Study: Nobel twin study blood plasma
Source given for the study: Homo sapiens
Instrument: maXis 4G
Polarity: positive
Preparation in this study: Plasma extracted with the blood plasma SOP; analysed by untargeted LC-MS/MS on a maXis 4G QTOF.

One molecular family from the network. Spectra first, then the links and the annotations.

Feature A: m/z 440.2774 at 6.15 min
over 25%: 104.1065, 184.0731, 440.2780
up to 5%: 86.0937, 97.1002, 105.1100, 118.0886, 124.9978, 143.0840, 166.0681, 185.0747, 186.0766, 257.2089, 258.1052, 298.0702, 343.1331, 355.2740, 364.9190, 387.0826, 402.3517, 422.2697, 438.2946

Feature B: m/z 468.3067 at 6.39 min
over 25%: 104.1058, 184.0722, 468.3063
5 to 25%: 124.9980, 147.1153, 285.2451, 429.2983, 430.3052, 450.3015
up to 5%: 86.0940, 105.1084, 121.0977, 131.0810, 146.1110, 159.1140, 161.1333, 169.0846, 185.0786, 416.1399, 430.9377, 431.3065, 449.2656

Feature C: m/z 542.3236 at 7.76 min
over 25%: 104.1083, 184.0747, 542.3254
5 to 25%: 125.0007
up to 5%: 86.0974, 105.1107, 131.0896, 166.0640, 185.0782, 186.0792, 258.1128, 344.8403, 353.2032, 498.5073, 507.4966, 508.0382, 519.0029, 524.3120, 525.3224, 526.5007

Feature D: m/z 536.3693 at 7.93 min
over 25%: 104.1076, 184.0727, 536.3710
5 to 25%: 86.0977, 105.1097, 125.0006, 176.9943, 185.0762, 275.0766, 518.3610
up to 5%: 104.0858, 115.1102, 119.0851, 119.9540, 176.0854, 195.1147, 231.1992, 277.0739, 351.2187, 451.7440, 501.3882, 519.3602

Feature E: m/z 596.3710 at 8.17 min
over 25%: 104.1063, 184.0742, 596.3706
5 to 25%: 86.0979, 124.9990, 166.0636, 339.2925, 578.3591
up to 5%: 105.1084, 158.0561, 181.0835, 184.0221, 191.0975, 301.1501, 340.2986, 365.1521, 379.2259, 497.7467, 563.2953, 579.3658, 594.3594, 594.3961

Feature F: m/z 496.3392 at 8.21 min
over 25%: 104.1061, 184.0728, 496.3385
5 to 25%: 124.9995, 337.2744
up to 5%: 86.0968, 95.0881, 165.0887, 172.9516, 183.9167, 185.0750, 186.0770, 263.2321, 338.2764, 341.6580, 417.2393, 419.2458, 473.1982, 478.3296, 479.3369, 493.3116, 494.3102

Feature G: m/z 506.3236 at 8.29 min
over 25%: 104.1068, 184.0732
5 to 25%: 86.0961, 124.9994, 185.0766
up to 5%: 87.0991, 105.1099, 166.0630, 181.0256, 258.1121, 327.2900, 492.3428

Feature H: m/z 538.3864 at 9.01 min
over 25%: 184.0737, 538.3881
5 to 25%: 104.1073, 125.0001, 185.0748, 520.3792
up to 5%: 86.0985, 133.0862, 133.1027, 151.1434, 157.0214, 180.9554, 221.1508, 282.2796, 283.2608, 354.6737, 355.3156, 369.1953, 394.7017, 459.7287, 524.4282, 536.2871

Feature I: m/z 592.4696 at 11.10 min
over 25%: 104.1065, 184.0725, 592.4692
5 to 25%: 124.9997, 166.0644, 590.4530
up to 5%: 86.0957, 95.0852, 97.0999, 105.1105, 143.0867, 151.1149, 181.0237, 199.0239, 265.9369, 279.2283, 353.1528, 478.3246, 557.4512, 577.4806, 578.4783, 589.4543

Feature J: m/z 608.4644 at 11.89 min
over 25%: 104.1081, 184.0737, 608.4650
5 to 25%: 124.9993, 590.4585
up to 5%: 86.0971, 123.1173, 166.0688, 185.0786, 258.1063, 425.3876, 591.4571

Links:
J - C: 66.1407 (+C4H18)
J - G: 102.1407 (+C7H18)
J - A: 168.1870 (+C12H24)
J - H: 70.0779 (+C5H10)
J - E: 12.0934 (+H12)
J - F: 112.1251 (+C8H16)
J - B: 140.1576 (+C10H20)
J - D: 72.0951 (+C5H12)
J - I: 15.9948 (+O)

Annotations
J: lysophosphatidylcholine; LPC 24:0; C32H66NO7P; [M+H]+.
C: Level 3: LPC 20:5 | C28H48NO7P | [M+H]+.
G: Main product ions: 124.9994 C2H6O4P+, 104.1068 C5H14NO+. lysophosphatidylcholine; LPC 17:2; C25H48NO7P; [M+H]+. The chain is known only by its carbons and double bonds.
A: LPC 12:0, C20H42NO7P, [M+H]+; lysophosphatidylcholine by its class-specific fragments.
H: Fragments: 184.0737 C5H15NO4P+, 104.1073 C5H14NO+. Lipid: LPC 19:0 (C27H56NO7P, [M+H]+).
E: Assigned ions: 184.0742 C5H15NO4P+, 166.0636 C5H13NO3P+, 124.9990 C2H6O4P+, 104.1063 C5H14NO+. LPC 24:6, C32H54NO7P, [M+H]+; lysophosphatidylcholine by its class-specific fragments.
F: LPC 16:0, C24H50NO7P, [M+H]+; lysophosphatidylcholine by its class-specific fragments. Branching and the place of the chain on the backbone are not determined.
B: Level 3: LPC 14:0 | C22H46NO7P | [M+H]+. The spectrum gives chain length, not branching or attachment site.
D: [M+H]+ of LPC 19:1, C27H54NO7P (rule-based lipid annotation).
I: Characteristic ions: 104.1065 choline. Level 3: C32H66NO6P | [M+H]+ | LPC O-24:1 or isomer.
